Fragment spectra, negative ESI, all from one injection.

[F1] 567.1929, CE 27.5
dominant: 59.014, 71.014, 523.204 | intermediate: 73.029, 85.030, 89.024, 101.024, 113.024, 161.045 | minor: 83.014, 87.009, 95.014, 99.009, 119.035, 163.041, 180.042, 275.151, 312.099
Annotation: The ion is C23H35O16-.
Peak formulas, by exact mass: 59.014 C2H3O2-; 71.014 C3H3O2-; 73.029 C3H5O2-; 85.030 C4H5O2-; 89.024 C3H5O3-; 101.024 C4H5O3-; 113.024 C5H5O3-; 161.045 C6H9O5-; 523.204 C22H35O14- (loss of CO2)

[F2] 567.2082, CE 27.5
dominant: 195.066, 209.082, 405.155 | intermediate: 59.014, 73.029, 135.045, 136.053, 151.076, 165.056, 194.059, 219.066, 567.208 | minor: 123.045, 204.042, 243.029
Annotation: Likely formula C27H36O13 ([M-H]-, ion C27H35O13-).
Candidates for C27H36O13 [M-H]-, with the chance of each: Citrusin B, COc1cc(C(O)C(CO)Oc2c(OC)cc(C=CCO)cc2OC)ccc1OC1OC(CO)C(O)C(O)C1O 0.18; not listed 0.82
Peak formulas, by exact mass: 59.014 C2H3O2-; 73.029 C3H5O2-; 135.045 C8H7O2-; 151.076 C9H11O2-; 165.056 C9H9O3-; 194.059 C10H10O4-•; 195.066 C10H11O4-; 209.082 C11H13O4-; 405.155 C21H25O8-; 567.208 C27H35O13- (precursor)

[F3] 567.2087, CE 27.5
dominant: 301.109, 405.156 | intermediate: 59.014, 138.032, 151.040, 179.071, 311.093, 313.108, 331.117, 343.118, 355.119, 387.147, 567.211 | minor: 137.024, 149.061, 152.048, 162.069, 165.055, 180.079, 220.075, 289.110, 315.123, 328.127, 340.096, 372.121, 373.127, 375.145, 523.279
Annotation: Likely formula C27H36O13 ([M-H]-, ion C27H35O13-).
Peak formulas, by exact mass: 59.014 C2H3O2-; 138.032 C7H6O3-•; 151.040 C8H7O3-; 179.071 C10H11O3-; 301.109 C17H17O5-; 311.093 C18H15O5-; 313.108 C18H17O5-; 355.119 C20H19O6-; 387.147 C21H23O7-; 405.156 C21H25O8-; 567.211 C27H35O13- (precursor)

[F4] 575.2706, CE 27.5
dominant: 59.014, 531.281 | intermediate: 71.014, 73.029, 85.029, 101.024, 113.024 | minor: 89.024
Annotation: The ion is C27H43O13-.
Peak formulas, by exact mass: 59.014 C2H3O2-; 71.014 C3H3O2-; 73.029 C3H5O2-; 85.029 C4H5O2-; 89.024 C3H5O3-; 101.024 C4H5O3-; 113.024 C5H5O3-; 531.281 C26H43O11- (loss of CO2)

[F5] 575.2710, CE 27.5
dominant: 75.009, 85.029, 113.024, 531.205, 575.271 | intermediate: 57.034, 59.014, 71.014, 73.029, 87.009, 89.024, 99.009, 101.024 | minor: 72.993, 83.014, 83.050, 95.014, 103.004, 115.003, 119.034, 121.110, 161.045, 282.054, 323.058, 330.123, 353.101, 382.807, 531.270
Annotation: Likely formula C27H44O13 ([M-H]-, ion C27H43O13-).
Peak formulas, by exact mass: 57.034 C3H5O-; 59.014 C2H3O2-; 71.014 C3H3O2-; 72.993 C2HO3-; 73.029 C3H5O2-; 75.009 C2H3O3-; 83.014 C4H3O2-; 85.029 C4H5O2-; 87.009 C3H3O3-; 89.024 C3H5O3-; 95.014 C5H3O2-; 99.009 C4H3O3-; 101.024 C4H5O3-; 113.024 C5H5O3-; 115.003 C4H3O4-; 161.045 C6H9O5-; 575.271 C27H43O13- (precursor)

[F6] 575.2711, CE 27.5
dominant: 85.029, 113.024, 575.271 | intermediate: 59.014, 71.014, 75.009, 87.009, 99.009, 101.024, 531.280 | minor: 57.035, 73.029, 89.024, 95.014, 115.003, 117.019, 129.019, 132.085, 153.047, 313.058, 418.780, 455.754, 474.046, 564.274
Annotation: The ion is C27H43O13-.
Peak formulas, by exact mass: 57.035 C3H5O-; 59.014 C2H3O2-; 71.014 C3H3O2-; 73.029 C3H5O2-; 75.009 C2H3O3-; 85.029 C4H5O2-; 87.009 C3H3O3-; 89.024 C3H5O3-; 95.014 C5H3O2-; 99.009 C4H3O3-; 101.024 C4H5O3-; 113.024 C5H5O3-; 115.003 C4H3O4-; 117.019 C4H5O4-; 129.019 C5H5O4-; 313.058 C13H13O9-; 531.280 C26H43O11- (loss of CO2); 575.271 C27H43O13- (precursor)

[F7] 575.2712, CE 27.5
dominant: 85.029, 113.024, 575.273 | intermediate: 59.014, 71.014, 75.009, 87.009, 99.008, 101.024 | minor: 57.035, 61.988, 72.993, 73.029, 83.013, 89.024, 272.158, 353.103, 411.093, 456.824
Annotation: The ion is C27H43O13-.
Peak formulas, by exact mass: 57.035 C3H5O-; 59.014 C2H3O2-; 71.014 C3H3O2-; 72.993 C2HO3-; 73.029 C3H5O2-; 75.009 C2H3O3-; 83.013 C4H3O2-; 85.029 C4H5O2-; 87.009 C3H3O3-; 89.024 C3H5O3-; 99.008 C4H3O3-; 101.024 C4H5O3-; 113.024 C5H5O3-; 575.273 C27H43O13- (precursor)

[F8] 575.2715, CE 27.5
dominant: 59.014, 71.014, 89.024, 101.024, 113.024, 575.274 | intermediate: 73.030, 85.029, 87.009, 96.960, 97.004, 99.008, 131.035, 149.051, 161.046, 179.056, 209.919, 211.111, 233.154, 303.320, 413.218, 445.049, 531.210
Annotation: The ion is C27H43O13-.
Peak formulas, by exact mass: 59.014 C2H3O2-; 71.014 C3H3O2-; 73.030 C3H5O2-; 85.029 C4H5O2-; 87.009 C3H3O3-; 89.024 C3H5O3-; 99.008 C4H3O3-; 101.024 C4H5O3-; 113.024 C5H5O3-; 131.035 C5H7O4-; 161.046 C6H9O5-; 179.056 C6H11O6-; 413.218 C21H33O8-; 531.210 C24H35O13- (loss of C3H8); 575.274 C27H43O13- (precursor)

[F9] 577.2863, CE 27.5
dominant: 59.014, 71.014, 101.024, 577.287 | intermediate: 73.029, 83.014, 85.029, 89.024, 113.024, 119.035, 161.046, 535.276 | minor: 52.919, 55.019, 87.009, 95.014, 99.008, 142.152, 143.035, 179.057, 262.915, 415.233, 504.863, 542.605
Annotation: The ion is C27H45O13-.
Peak formulas, by exact mass: 55.019 C3H3O-; 59.014 C2H3O2-; 71.014 C3H3O2-; 73.029 C3H5O2-; 83.014 C4H3O2-; 85.029 C4H5O2-; 87.009 C3H3O3-; 89.024 C3H5O3-; 95.014 C5H3O2-; 99.008 C4H3O3-; 101.024 C4H5O3-; 113.024 C5H5O3-; 119.035 C4H7O4-; 143.035 C6H7O4-; 161.046 C6H9O5-; 179.057 C6H11O6-; 535.276 C25H43O12- (loss of C2H2O); 577.287 C27H45O13- (precursor)

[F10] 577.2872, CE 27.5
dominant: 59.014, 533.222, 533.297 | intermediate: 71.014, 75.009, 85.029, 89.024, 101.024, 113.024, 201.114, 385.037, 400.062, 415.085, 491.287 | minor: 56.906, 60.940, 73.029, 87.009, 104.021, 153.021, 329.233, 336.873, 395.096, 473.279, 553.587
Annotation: Likely formula C27H46O13 ([M-H]-, ion C27H45O13-).
Peak formulas, by exact mass: 59.014 C2H3O2-; 71.014 C3H3O2-; 73.029 C3H5O2-; 75.009 C2H3O3-; 85.029 C4H5O2-; 87.009 C3H3O3-; 89.024 C3H5O3-; 101.024 C4H5O3-; 113.024 C5H5O3-; 201.114 C10H17O4-; 491.287 C24H43O10- (loss of C3H2O3); 533.297 C26H45O11- (loss of CO2)

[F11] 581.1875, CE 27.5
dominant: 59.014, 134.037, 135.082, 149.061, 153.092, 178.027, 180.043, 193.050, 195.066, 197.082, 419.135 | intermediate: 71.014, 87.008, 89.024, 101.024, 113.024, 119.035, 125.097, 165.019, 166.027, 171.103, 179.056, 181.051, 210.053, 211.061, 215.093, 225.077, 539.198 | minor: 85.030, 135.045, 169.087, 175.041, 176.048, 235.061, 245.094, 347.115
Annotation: Likely formula C27H34O14 ([M-H]-, ion C27H33O14-).
Peak formulas, by exact mass: 59.014 C2H3O2-; 71.014 C3H3O2-; 85.030 C4H5O2-; 87.008 C3H3O3-; 89.024 C3H5O3-; 101.024 C4H5O3-; 113.024 C5H5O3-; 119.035 C4H7O4-; 125.097 C8H13O-; 134.037 C8H6O2-•; 135.082 C9H11O-; 149.061 C9H9O2-; 153.092 C9H13O2-; 165.019 C8H5O4-; 166.027 C8H6O4-•; 169.087 C9H13O3-; 171.103 C9H15O3-; 175.041 C10H7O3-; 178.027 C9H6O4-•; 179.056 C6H11O6-; 180.043 C9H8O4-•; 181.051 C9H9O4-; 193.050 C10H9O4-; 195.066 C10H11O4-; 197.082 C10H13O4-; 210.053 C10H10O5-•; 211.061 C10H11O5-; 215.093 C10H15O5-; 225.077 C11H13O5-; 235.061 C12H11O5-; 347.115 C18H19O7-; 419.135 C21H23O9-

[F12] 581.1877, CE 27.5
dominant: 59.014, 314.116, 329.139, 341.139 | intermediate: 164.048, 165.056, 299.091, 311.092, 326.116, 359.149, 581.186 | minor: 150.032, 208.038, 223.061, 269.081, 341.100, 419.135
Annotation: The ion is C27H33O14-.
Peak formulas, by exact mass: 59.014 C2H3O2-; 165.056 C9H9O3-; 223.061 C11H11O5-; 314.116 C18H18O5-•; 326.116 C19H18O5-•; 329.139 C19H21O5-; 341.139 C20H21O5-; 581.186 C27H33O14- (precursor)

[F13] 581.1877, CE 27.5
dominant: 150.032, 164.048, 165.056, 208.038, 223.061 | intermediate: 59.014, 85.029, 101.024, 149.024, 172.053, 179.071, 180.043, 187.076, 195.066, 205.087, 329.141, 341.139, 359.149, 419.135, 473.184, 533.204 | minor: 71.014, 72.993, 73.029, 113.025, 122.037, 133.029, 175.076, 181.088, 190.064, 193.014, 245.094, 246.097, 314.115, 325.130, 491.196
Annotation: Likely formula C27H34O14 ([M-H]-, ion C27H33O14-).
Peak formulas, by exact mass: 59.014 C2H3O2-; 85.029 C4H5O2-; 101.024 C4H5O3-; 133.029 C8H5O2-; 149.024 C8H5O3-; 150.032 C8H6O3-•; 164.048 C9H8O3-•; 165.056 C9H9O3-; 175.076 C11H11O2-; 179.071 C10H11O3-; 187.076 C12H11O2-; 195.066 C10H11O4-; 205.087 C12H13O3-; 208.038 C10H8O5-•; 223.061 C11H11O5-; 341.139 C20H21O5-; 359.149 C20H23O6-; 419.135 C21H23O9-; 473.184 C25H29O9-

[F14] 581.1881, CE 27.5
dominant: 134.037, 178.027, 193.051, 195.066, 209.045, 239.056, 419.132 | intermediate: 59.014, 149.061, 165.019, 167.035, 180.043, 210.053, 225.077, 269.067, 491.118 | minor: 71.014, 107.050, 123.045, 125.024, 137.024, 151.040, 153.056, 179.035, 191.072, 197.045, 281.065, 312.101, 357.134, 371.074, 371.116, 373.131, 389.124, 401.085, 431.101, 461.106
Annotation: Likely formula C27H34O14 ([M-H]-, ion C27H33O14-).
Peak formulas, by exact mass: 59.014 C2H3O2-; 134.037 C8H6O2-•; 149.061 C9H9O2-; 165.019 C8H5O4-; 167.035 C8H7O4-; 178.027 C9H6O4-•; 179.035 C9H7O4-; 180.043 C9H8O4-•; 193.051 C10H9O4-; 195.066 C10H11O4-; 197.045 C9H9O5-; 209.045 C10H9O5-; 210.053 C10H10O5-•; 225.077 C11H13O5-; 239.056 C11H11O6-; 269.067 C12H13O7-

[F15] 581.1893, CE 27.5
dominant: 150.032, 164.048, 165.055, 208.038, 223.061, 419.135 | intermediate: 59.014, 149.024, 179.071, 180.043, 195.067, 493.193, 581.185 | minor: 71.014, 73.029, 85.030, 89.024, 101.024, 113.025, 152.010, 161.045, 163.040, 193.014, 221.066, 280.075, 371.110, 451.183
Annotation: Likely formula C27H34O14 ([M-H]-, ion C27H33O14-).
Peak formulas, by exact mass: 59.014 C2H3O2-; 101.024 C4H5O3-; 149.024 C8H5O3-; 150.032 C8H6O3-•; 164.048 C9H8O3-•; 165.055 C9H9O3-; 179.071 C10H11O3-; 195.067 C10H11O4-; 208.038 C10H8O5-•; 223.061 C11H11O5-; 419.135 C21H23O9-; 581.185 C27H33O14- (precursor)

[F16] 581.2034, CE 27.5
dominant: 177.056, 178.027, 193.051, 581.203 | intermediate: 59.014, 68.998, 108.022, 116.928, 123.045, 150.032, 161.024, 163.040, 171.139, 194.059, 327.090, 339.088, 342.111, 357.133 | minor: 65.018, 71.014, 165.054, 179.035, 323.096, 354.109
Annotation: Likely formula C31H34O11 ([M-H]-, ion C31H33O11-).
Candidates for C31H34O11 [M-H]-, with the chance of each: COc1cc(C(=O)C(CO)Oc2c(OC)cc(C3Oc4c(OC)cc(C=CCO)cc4C3CO)cc2OC)ccc1O (in silico) 0.13; not listed 0.87
Peak formulas, by exact mass: 59.014 C2H3O2-; 68.998 C3HO2-; 71.014 C3H3O2-; 108.022 C6H4O2-•; 123.045 C7H7O2-; 150.032 C8H6O3-•; 161.024 C9H5O3-; 163.040 C9H7O3-; 171.139 C10H19O2-; 177.056 C10H9O3-; 178.027 C9H6O4-•; 179.035 C9H7O4-; 193.051 C10H9O4-; 339.088 C19H15O6-; 342.111 C19H18O6-•; 581.203 C31H33O11- (precursor)

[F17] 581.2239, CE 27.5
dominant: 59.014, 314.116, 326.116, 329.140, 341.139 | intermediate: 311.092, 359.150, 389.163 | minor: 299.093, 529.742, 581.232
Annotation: Best ion formula, uncertain: C28H37O13-.
Peak formulas, by exact mass: 59.014 C2H3O2-; 311.092 C18H15O5-; 314.116 C18H18O5-•; 326.116 C19H18O5-•; 329.140 C19H21O5-; 341.139 C20H21O5-; 359.150 C20H23O6-

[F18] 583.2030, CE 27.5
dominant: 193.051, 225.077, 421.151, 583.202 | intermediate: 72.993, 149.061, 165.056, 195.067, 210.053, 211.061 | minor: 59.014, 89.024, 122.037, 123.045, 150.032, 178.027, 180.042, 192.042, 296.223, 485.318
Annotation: Likely formula C27H36O14 ([M-H]-, ion C27H35O14-).
Peak formulas, by exact mass: 72.993 C2HO3-; 149.061 C9H9O2-; 165.056 C9H9O3-; 193.051 C10H9O4-; 195.067 C10H11O4-; 210.053 C10H10O5-•; 211.061 C10H11O5-; 225.077 C11H13O5-; 421.151 C21H25O9-; 583.202 C27H35O14- (precursor)

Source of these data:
Study organism: Selaginella moellendorffii
Mass spectrometer: Q Exactive
Study: Reference metabolome of Selaginella moellendorffii, several tissues, redundant spectra removed
